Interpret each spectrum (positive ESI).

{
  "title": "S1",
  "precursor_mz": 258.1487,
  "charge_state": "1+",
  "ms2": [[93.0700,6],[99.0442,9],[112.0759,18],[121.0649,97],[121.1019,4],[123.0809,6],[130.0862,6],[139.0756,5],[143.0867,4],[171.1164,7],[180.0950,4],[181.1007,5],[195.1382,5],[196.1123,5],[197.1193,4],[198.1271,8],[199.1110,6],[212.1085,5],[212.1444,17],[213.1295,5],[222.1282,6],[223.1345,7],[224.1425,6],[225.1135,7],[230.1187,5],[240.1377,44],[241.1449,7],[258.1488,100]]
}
Ion formula C16H20NO2+; adduct and structure open. Observed at 8.2 min.
Annotated peaks: 93.0700 C7H9+ (loss of C9H11NO2) | 99.0442 C5H7O2+ (loss of C11H13N) | 112.0759 C6H10NO+ (loss of C10H10O) | 121.0649 C8H9O+ (loss of C8H11NO) | 121.1019 C9H13+ (loss of C7H7NO2) | 123.0809 C8H11O+ (loss of C8H9NO) | 130.0862 C6H12NO2+ (loss of C10H8) | 139.0756 C8H11O2+ (loss of C8H9N) | 143.0867 C11H11+ (loss of C5H9NO2) | 171.1164 C13H15+ (loss of C3H5NO2) | 181.1007 C14H13+ (loss of C2H7NO2) | 196.1123 C14H14N+ (loss of C2H6O2) | 198.1271 C14H16N+ (loss of C2H4O2) | 199.1110 C14H15O+ (loss of C2H5NO) | 212.1444 C15H18N+ (loss of CH2O2) | 222.1282 C16H16N+ (loss of 2 H2O) | 230.1187 C14H16NO2+ (loss of C2H4) | 240.1377 C16H18NO+ (loss of H2O) | 258.1488 C16H20NO2+ precursor

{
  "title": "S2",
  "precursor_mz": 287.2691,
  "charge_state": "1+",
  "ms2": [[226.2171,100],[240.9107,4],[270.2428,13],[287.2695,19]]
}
C16H35N2O2+; most likely C16H34N2O2 as [M+H]+. No structure assigned. Observed at 8.3 min.
Candidates for C16H34N2O2 [M+H]+, with the chance of each: N-[2-(2-hydroxyethylamino)ethyl]dodecanamide, CCCCCCCCCCCC(=O)NCCNCCO (46%) | none of these (54%)
Annotated peaks: 226.2171 C14H28NO+ (loss of C2H7NO) | 270.2428 C16H32NO2+ (loss of NH3) | 287.2695 C16H35N2O2+ precursor

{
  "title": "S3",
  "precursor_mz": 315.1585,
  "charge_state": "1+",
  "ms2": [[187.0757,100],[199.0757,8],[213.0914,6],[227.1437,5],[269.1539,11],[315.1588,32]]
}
Ion formula C19H23O4+; adduct and structure open. Class: Prenol lipids. Observed at 8.4 min.
Annotated peaks: 187.0757 C12H11O2+ (loss of C7H12O2) | 199.0757 C13H11O2+ (loss of C6H12O2) | 213.0914 C14H13O2+ (loss of C5H10O2) | 227.1437 C16H19O+ (loss of C3H4O3) | 269.1539 C18H21O2+ (loss of CH2O2) | 315.1588 C19H23O4+ precursor

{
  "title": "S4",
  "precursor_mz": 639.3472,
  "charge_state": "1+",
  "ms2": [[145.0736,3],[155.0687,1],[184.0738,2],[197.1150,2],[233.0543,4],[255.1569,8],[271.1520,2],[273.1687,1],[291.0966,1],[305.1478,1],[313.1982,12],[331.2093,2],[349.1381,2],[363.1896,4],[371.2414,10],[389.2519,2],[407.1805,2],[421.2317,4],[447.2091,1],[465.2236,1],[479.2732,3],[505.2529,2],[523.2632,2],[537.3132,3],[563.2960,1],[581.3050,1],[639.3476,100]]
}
Not annotated. Observed at 8.5 min.

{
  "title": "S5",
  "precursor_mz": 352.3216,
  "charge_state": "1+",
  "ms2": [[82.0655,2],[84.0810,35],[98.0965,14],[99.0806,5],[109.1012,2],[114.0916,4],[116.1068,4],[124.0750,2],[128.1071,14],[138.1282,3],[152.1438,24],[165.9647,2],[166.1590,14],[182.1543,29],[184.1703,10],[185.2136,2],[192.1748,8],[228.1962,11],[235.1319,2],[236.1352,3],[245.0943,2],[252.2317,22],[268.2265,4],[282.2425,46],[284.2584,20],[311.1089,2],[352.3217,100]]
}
Tentative composition C22H42NO2+. Observed at 8.6 min.
Annotated peaks: 82.0655 C5H8N+ | 84.0810 C5H10N+ | 98.0965 C6H12N+ | 99.0806 C6H11O+ | 109.1012 C8H13+ | 114.0916 C6H12NO+ | 116.1068 C6H14NO+ | 124.0750 C7H10NO+ | 128.1071 C7H14NO+ | 138.1282 C9H16N+ | 152.1438 C10H18N+ | 166.1590 C11H20N+ (loss of C11H22O2) | 182.1543 C11H20NO+ (loss of C11H22O) | 184.1703 C11H22NO+ (loss of C11H20O) | 192.1748 C13H22N+ (loss of C9H20O2) | 228.1962 C13H26NO2+ (loss of C9H16) | 252.2317 C16H30NO+ (loss of C6H12O) | 268.2265 C16H30NO2+ (loss of C6H12) | 282.2425 C17H32NO2+ (loss of C5H10) | 284.2584 C17H34NO2+ (loss of C5H8) | 352.3217 C22H42NO2+ precursor

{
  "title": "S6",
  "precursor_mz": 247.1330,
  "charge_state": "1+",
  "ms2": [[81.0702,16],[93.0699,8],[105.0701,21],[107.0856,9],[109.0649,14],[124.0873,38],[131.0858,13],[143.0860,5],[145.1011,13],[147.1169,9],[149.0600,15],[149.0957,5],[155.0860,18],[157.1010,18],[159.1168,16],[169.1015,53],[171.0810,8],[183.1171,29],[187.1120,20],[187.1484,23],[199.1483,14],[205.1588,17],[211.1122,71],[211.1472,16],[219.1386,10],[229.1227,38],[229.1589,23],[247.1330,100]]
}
Ion formula C15H19O3+; adduct and structure open. Observed at 8.6 min.
Annotated peaks: 81.0702 C6H9+ (loss of C9H10O3) | 93.0699 C7H9+ (loss of C8H10O3) | 105.0701 C8H9+ (loss of C7H10O3) | 107.0856 C8H11+ (loss of C7H8O3) | 109.0649 C7H9O+ (loss of C8H10O2) | 131.0858 C10H11+ (loss of C5H8O3) | 143.0860 C11H11+ (loss of C4H8O3) | 145.1011 C11H13+ (loss of C4H6O3) | 147.1169 C11H15+ (loss of C4H4O3) | 149.0600 C9H9O2+ (loss of C6H10O) | 149.0957 C10H13O+ (loss of C5H6O2) | 155.0860 C12H11+ (loss of C3H8O3) | 157.1010 C12H13+ (loss of C3H6O3) | 159.1168 C12H15+ (loss of C3H4O3) | 169.1015 C13H13+ (loss of C2H6O3) | 171.0810 C12H11O+ (loss of C3H8O2) | 183.1171 C14H15+ (loss of CH2O2 + H2O) | 187.1120 C13H15O+ (loss of C2H4O2) | 211.1122 C15H15O+ (loss of 2 H2O) | 219.1386 C14H19O2+ (loss of CO) | 229.1227 C15H17O2+ (loss of H2O) | 247.1330 C15H19O3+ precursor

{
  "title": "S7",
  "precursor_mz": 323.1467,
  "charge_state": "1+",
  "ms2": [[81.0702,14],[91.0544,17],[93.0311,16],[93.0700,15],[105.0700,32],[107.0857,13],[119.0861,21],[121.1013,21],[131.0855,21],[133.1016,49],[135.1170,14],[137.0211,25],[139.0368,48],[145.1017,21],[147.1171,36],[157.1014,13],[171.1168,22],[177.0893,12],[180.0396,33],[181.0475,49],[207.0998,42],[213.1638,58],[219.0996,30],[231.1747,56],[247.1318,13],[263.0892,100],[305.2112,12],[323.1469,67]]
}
C15H24NaO6+; most likely C15H24O6 as [M+Na]+. No structure assigned. Observed at 8.6 min.
Annotated peaks: 81.0702 C6H9+ | 91.0544 C7H7+ | 93.0311 C4H6NaO+ | 93.0700 C7H9+ | 105.0700 C8H9+ | 107.0857 C8H11+ | 119.0861 C9H11+ | 121.1013 C9H13+ | 131.0855 C10H11+ (loss of C5H13NaO6) | 133.1016 C10H13+ (loss of C5H11NaO6) | 135.1170 C10H15+ (loss of C5H9NaO6) | 137.0211 C5H6NaO3+ (loss of C10H18O3) | 139.0368 C5H8NaO3+ (loss of C10H16O3) | 145.1017 C11H13+ (loss of C4H11NaO6) | 147.1171 C11H15+ (loss of C4H9NaO6) | 157.1014 C12H13+ (loss of C3H11NaO6) | 171.1168 C13H15+ (loss of C2H9NaO6) | 177.0893 C9H14NaO2+ (loss of C6H10O4) | 181.0475 C7H10NaO4+ (loss of C8H14O2) | 207.0998 C10H16NaO3+ (loss of C5H8O3) | 219.0996 C11H16NaO3+ (loss of C4H8O3) | 247.1318 C13H20NaO3+ (loss of C2H4O3) | 263.0892 C12H16NaO5+ (loss of C3H8O) | 323.1469 C15H24NaO6+ precursor

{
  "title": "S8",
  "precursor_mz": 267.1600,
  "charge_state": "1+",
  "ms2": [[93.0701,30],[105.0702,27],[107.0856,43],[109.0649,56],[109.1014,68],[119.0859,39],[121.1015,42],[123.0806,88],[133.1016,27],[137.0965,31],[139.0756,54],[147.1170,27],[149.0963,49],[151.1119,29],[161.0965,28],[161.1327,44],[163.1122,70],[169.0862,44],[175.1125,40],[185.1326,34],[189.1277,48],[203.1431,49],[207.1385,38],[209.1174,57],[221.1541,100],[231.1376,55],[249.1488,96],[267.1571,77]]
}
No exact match. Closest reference: artemisinin, CC1CCC2C(C)C(=O)OC3OC4(C)CCC1C32OO4 ([M+H-H2O]+ 265.1434), shifted by +2.0157 (+H2). That gives C15H23O4+. The link is tentative. Observed at 8.7 min.
Annotated peaks: 93.0701 C7H9+ (loss of C8H14O4) | 105.0702 C8H9+ (loss of C7H14O4) | 107.0856 C8H11+ (loss of C7H12O4) | 109.0649 C7H9O+ (loss of C8H14O3) | 109.1014 C8H13+ (loss of C7H10O4) | 119.0859 C9H11+ (loss of C6H12O4) | 121.1015 C9H13+ (loss of C6H10O4) | 123.0806 C8H11O+ (loss of C7H12O3) | 133.1016 C10H13+ (loss of C5H10O4) | 137.0965 C9H13O+ (loss of C6H10O3) | 147.1170 C11H15+ (loss of C4H8O4) | 149.0963 C10H13O+ (loss of C5H10O3) | 151.1119 C10H15O+ (loss of C5H8O3) | 161.0965 C11H13O+ (loss of C4H10O3) | 161.1327 C12H17+ (loss of C3H6O4) | 163.1122 C11H15O+ (loss of C4H8O3) | 175.1125 C12H15O+ (loss of C3H8O3) | 185.1326 C14H17+ (loss of CH6O4) | 189.1277 C13H17O+ (loss of C2H6O3) | 203.1431 C14H19O+ (loss of CH2O2 + H2O) | 207.1385 C13H19O2+ (loss of C2H4O2) | 209.1174 C12H17O3+ (loss of C3H6O) | 221.1541 C14H21O2+ (loss of CH2O2) | 231.1376 C15H19O2+ (loss of 2 H2O) | 249.1488 C15H21O3+ (loss of H2O) | 267.1571 C15H23O4+ precursor

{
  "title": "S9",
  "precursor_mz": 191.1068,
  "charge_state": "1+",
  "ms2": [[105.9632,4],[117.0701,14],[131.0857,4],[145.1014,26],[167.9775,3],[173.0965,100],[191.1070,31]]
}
C12H15O2+; most likely C12H14O2 as [M+H]+. No structure assigned. Observed at 8.8 min.
Annotated peaks: 117.0701 C9H9+ (loss of C3H6O2) | 145.1014 C11H13+ (loss of CH2O2) | 173.0965 C12H13O+ (loss of H2O) | 191.1070 C12H15O2+ precursor

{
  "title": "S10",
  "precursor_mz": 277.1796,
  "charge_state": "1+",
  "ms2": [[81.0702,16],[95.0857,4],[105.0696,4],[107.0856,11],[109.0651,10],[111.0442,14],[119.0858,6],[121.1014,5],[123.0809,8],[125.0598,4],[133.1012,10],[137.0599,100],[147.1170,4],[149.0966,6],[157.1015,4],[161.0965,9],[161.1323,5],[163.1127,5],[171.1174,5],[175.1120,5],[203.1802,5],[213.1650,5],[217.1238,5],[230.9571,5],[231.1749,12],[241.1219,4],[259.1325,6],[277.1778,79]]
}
No annotation. Observed at 8.9 min.

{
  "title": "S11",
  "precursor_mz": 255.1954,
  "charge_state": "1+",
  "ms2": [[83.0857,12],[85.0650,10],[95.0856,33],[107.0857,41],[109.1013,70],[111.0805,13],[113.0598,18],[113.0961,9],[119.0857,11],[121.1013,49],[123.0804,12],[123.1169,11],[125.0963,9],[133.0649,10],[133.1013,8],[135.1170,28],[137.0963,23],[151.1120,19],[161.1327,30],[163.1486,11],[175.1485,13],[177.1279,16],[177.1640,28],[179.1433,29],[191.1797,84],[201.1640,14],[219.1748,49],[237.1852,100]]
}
Ion formula C15H27O3+; adduct and structure open. Observed at 9.3 min.
Annotated peaks: 83.0857 C6H11+ (loss of C9H16O3) | 85.0650 C5H9O+ (loss of C10H18O2) | 95.0856 C7H11+ (loss of C8H16O3) | 107.0857 C8H11+ (loss of C7H16O3) | 109.1013 C8H13+ (loss of C7H14O3) | 111.0805 C7H11O+ (loss of C8H16O2) | 113.0598 C6H9O2+ (loss of C9H18O) | 113.0961 C7H13O+ (loss of C8H14O2) | 119.0857 C9H11+ (loss of C6H16O3) | 121.1013 C9H13+ (loss of C6H14O3) | 123.0804 C8H11O+ (loss of C7H16O2) | 123.1169 C9H15+ (loss of C6H12O3) | 125.0963 C8H13O+ (loss of C7H14O2) | 133.0649 C9H9O+ (loss of C6H18O2) | 133.1013 C10H13+ (loss of C5H14O3) | 135.1170 C10H15+ (loss of C5H12O3) | 137.0963 C9H13O+ (loss of C6H14O2) | 151.1120 C10H15O+ (loss of C5H12O2) | 161.1327 C12H17+ (loss of C3H10O3) | 163.1486 C12H19+ (loss of C3H8O3) | 175.1485 C13H19+ (loss of C2H8O3) | 177.1279 C12H17O+ (loss of C3H10O2) | 177.1640 C13H21+ (loss of C2H6O3) | 179.1433 C12H19O+ (loss of C3H8O2) | 191.1797 C14H23+ (loss of CH2O2 + H2O) | 201.1640 C15H21+ (loss of 3 H2O) | 219.1748 C15H23O+ (loss of 2 H2O) | 237.1852 C15H25O2+ (loss of H2O)

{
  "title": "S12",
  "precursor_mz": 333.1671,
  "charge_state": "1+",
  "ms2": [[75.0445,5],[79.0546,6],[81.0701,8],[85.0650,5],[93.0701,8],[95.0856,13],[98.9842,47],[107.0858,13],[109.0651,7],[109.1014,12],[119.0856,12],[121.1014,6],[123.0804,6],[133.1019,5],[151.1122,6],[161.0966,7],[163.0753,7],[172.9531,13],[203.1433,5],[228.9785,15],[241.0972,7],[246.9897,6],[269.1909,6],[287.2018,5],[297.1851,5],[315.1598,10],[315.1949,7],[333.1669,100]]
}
C17H26NaO5+; most likely C17H26O5 as [M+Na]+. No structure assigned. Observed at 9.3 min.
Annotated peaks: 75.0445 C3H7O2+ | 79.0546 C6H7+ | 81.0701 C6H9+ | 85.0650 C5H9O+ | 93.0701 C7H9+ | 95.0856 C7H11+ | 107.0858 C8H11+ | 109.0651 C7H9O+ | 109.1014 C8H13+ | 119.0856 C9H11+ | 121.1014 C9H13+ | 123.0804 C8H11O+ | 133.1019 C10H13+ | 151.1122 C10H15O+ (loss of C7H11NaO4) | 161.0966 C11H13O+ (loss of C6H13NaO4) | 163.0753 C10H11O2+ (loss of C7H15NaO3) | 203.1433 C14H19O+ (loss of C3H7NaO4) | 333.1669 C17H26NaO5+ precursor

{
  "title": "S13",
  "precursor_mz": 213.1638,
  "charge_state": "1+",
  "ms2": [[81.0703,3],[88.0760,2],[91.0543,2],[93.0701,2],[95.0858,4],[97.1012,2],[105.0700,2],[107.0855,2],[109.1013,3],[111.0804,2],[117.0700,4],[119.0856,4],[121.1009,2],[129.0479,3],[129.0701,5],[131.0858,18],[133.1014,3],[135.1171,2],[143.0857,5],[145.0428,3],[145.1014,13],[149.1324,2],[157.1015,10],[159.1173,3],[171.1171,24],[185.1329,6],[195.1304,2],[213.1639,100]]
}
Ion formula C16H21+; adduct and structure open. Observed at 9.3 min.
Annotated peaks: 81.0703 C6H9+ (loss of C10H12) | 91.0543 C7H7+ (loss of C9H14) | 93.0701 C7H9+ (loss of C9H12) | 95.0858 C7H11+ (loss of C9H10) | 97.1012 C7H13+ (loss of C9H8) | 105.0700 C8H9+ (loss of C8H12) | 107.0855 C8H11+ (loss of C8H10) | 109.1013 C8H13+ (loss of C8H8) | 117.0700 C9H9+ (loss of C7H12) | 119.0856 C9H11+ (loss of C7H10) | 121.1009 C9H13+ (loss of C7H8) | 129.0701 C10H9+ (loss of C6H12) | 131.0858 C10H11+ (loss of C6H10) | 133.1014 C10H13+ (loss of C6H8) | 135.1171 C10H15+ (loss of C6H6) | 143.0857 C11H11+ (loss of C5H10) | 145.1014 C11H13+ (loss of C5H8) | 149.1324 C11H17+ (loss of C5H4) | 157.1015 C12H13+ (loss of C4H8) | 159.1173 C12H15+ (loss of C4H6) | 171.1171 C13H15+ (loss of C3H6) | 185.1329 C14H17+ (loss of C2H4) | 213.1639 C16H21+ precursor

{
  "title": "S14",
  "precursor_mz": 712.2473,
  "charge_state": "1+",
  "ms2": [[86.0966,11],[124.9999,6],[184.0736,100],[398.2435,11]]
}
No confident match or formula. Observed at 9.4 min.

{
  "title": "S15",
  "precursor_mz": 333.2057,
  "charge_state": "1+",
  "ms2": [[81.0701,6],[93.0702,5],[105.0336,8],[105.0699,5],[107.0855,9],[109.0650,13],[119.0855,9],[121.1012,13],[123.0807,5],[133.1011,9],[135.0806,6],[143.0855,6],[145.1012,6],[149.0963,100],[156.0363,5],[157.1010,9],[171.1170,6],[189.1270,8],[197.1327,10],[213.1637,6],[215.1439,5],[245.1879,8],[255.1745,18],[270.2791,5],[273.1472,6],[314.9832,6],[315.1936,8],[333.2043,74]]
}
Unassigned. Observed at 9.5 min.

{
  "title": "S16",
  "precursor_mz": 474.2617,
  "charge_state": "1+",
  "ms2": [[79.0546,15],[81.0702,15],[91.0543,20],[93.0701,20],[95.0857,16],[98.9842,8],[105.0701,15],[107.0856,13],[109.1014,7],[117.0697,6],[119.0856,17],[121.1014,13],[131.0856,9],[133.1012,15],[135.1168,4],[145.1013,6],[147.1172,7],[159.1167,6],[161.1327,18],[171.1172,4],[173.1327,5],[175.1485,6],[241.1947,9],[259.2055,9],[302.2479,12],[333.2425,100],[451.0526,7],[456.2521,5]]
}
Lipid: LPE 18:4 (C23H40NO7P, [M+H]+). Observed at 9.5 min.
Annotated peaks: 79.0546 C6H7+ | 81.0702 C6H9+ | 91.0543 C7H7+ | 93.0701 C7H9+ | 95.0857 C7H11+ | 98.9842 H4O4P+ | 105.0701 C8H9+ | 107.0856 C8H11+ | 109.1014 C8H13+ | 117.0697 C9H9+ | 119.0856 C9H11+ | 121.1014 C9H13+ | 131.0856 C10H11+ | 133.1012 C10H13+ | 135.1168 C10H15+ | 145.1013 C11H13+ | 147.1172 C11H15+ | 159.1167 C12H15+ | 161.1327 C12H17+ | 171.1172 C13H15+ | 173.1327 C13H17+ | 175.1485 C13H19+ | 241.1947 C18H25+ | 259.2055 C18H27O+ | 302.2479 C20H32NO+ (loss of C3H9O6P) | 333.2425 C21H33O3+ (loss of C2H8NO4P) | 456.2521 C23H39NO6P+ (loss of H2O)

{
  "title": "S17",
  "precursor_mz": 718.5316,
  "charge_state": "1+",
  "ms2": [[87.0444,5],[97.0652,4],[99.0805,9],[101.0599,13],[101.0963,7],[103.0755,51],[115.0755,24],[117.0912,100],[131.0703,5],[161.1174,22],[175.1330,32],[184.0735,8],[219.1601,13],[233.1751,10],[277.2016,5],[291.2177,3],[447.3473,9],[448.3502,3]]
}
C35H76NO13+; most likely C35H72O13 as [M+NH4]+. No structure assigned. Observed at 9.5 min.
Candidates for C35H72O13 [M+NH4]+, with the chance of each: CC(O)COC(C)COC(C)COC(C)COC(C)COC(C)COC(C)COC(C)COC(C)COC(C)COC(C)COCCO (in silico) (13%) | CC(CO)OCC(C)OCC(C)OCC(C)OCC(C)OCC(C)OCC(C)OCC(C)OCC(C)OCC(C)OCC(C)OCCO (in silico) (5%) | none of these (82%)
Annotated peaks: 87.0444 C4H7O2+ | 99.0805 C6H11O+ | 101.0599 C5H9O2+ | 101.0963 C6H13O+ | 103.0755 C5H11O2+ | 115.0755 C6H11O2+ | 117.0912 C6H13O2+ | 131.0703 C6H11O3+ | 161.1174 C8H17O3+ | 175.1330 C9H19O3+ | 219.1601 C11H23O4+ | 233.1751 C12H25O4+ | 277.2016 C14H29O5+

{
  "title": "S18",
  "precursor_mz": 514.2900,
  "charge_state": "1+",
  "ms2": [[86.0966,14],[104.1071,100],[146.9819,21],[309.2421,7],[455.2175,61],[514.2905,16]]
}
[M+Na]+ of LPC 16:2, C24H46NO7P. Observed at 9.5 min.
Annotated peaks: 86.0966 C5H12N+ | 104.1071 C5H14NO+ | 146.9819 C2H5NaO4P+ | 309.2421 C19H33O3+ | 455.2175 C21H37NaO7P+ (loss of C3H9N) | 514.2905 C24H46NNaO7P+ precursor

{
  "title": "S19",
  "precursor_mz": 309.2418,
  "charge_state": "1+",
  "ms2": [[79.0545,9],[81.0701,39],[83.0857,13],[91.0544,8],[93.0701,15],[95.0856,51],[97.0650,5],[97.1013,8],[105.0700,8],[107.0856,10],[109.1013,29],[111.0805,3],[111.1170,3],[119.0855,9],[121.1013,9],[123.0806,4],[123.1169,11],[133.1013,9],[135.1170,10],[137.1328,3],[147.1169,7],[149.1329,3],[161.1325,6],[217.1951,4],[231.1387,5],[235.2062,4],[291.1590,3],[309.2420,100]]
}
Ion formula C19H33O3+; adduct and structure open. Possibly formed in the source. Observed at 9.5 min.
Annotated peaks: 79.0545 C6H7+ | 81.0701 C6H9+ | 83.0857 C6H11+ | 91.0544 C7H7+ | 93.0701 C7H9+ | 95.0856 C7H11+ | 97.0650 C6H9O+ | 97.1013 C7H13+ | 105.0700 C8H9+ | 107.0856 C8H11+ | 109.1013 C8H13+ | 111.0805 C7H11O+ (loss of C12H22O2) | 111.1170 C8H15+ (loss of C11H18O3) | 119.0855 C9H11+ (loss of C10H22O3) | 121.1013 C9H13+ (loss of C10H20O3) | 123.0806 C8H11O+ (loss of C11H22O2) | 123.1169 C9H15+ (loss of C10H18O3) | 133.1013 C10H13+ (loss of C9H20O3) | 135.1170 C10H15+ (loss of C9H18O3) | 137.1328 C10H17+ (loss of C9H16O3) | 147.1169 C11H15+ (loss of C8H18O3) | 149.1329 C11H17+ (loss of C8H16O3) | 161.1325 C12H17+ (loss of C7H16O3) | 217.1951 C16H25+ (loss of C3H8O3) | 235.2062 C16H27O+ (loss of C3H6O2) | 309.2420 C19H33O3+ precursor

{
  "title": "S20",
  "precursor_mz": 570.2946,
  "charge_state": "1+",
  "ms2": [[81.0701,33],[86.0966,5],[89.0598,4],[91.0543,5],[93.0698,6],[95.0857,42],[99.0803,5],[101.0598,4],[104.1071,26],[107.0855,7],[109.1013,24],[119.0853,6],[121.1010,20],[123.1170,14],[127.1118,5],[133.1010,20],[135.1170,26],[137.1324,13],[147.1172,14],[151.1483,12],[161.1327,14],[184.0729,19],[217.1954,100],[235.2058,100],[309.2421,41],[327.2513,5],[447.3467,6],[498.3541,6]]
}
Ion formula C25H48NO11S+; adduct and structure open. Observed at 9.5 min.
Annotated peaks: 81.0701 C6H9+ | 89.0598 C4H9O2+ | 91.0543 C7H7+ | 93.0698 C7H9+ | 95.0857 C7H11+ | 99.0803 C6H11O+ | 101.0598 C5H9O2+ | 107.0855 C8H11+ | 109.1013 C8H13+ | 119.0853 C9H11+ | 121.1010 C9H13+ | 123.1170 C9H15+ | 127.1118 C8H15O+ | 133.1010 C10H13+ | 135.1170 C10H15+ | 137.1324 C10H17+ | 147.1172 C11H15+ | 151.1483 C11H19+ | 161.1327 C12H17+ | 184.0729 C9H12O4+• | 217.1954 C16H25+ | 235.2058 C16H27O+ | 309.2421 C19H33O3+

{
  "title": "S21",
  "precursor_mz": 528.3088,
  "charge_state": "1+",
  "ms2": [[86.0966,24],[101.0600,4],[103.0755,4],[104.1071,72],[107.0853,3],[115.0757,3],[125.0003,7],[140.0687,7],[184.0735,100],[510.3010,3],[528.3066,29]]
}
Level 3: LPC 19:5 | C27H46NO7P | [M+H]+. Observed at 9.6 min.
Annotated peaks: 86.0966 C5H12N+ | 103.0755 C5H11O2+ | 104.1071 C5H14NO+ | 125.0003 C2H6O4P+ | 184.0735 C5H15NO4P+ | 528.3066 C27H47NO7P+ precursor

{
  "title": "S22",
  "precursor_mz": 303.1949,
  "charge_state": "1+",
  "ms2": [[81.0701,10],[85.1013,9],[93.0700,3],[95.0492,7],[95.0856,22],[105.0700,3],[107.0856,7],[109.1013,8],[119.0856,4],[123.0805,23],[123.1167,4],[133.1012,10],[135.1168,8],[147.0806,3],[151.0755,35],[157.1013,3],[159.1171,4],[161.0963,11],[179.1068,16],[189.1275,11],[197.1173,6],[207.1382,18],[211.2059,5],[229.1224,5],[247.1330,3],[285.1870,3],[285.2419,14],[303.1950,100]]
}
Ion formula C19H27O3+; adduct and structure open. Observed at 9.6 min.
Annotated peaks: 81.0701 C6H9+ | 85.1013 C6H13+ | 93.0700 C7H9+ | 95.0492 C6H7O+ | 95.0856 C7H11+ | 105.0700 C8H9+ (loss of C11H18O3) | 107.0856 C8H11+ (loss of C11H16O3) | 109.1013 C8H13+ (loss of C11H14O3) | 119.0856 C9H11+ (loss of C10H16O3) | 123.0805 C8H11O+ (loss of C11H16O2) | 123.1167 C9H15+ (loss of C10H12O3) | 133.1012 C10H13+ (loss of C9H14O3) | 135.1168 C10H15+ (loss of C9H12O3) | 147.0806 C10H11O+ (loss of C9H16O2) | 151.0755 C9H11O2+ (loss of C10H16O) | 157.1013 C12H13+ (loss of C7H14O3) | 159.1171 C12H15+ (loss of C7H12O3) | 161.0963 C11H13O+ (loss of C8H14O2) | 179.1068 C11H15O2+ (loss of C8H12O) | 189.1275 C13H17O+ (loss of C6H10O2) | 197.1173 C11H17O3+ (loss of C8H10) | 207.1382 C13H19O2+ (loss of C6H8O) | 229.1224 C15H17O2+ (loss of C4H10O) | 247.1330 C15H19O3+ (loss of C4H8) | 303.1950 C19H27O3+ precursor

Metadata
Organism: Pseudo-nitzschia multiseries
Instrument: Q-Exactive
Study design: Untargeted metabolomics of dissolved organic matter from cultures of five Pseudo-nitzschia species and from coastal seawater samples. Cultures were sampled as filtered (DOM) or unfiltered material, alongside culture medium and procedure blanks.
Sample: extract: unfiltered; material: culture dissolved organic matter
Project: Pseudonitzschia Metabolomes
Keywords: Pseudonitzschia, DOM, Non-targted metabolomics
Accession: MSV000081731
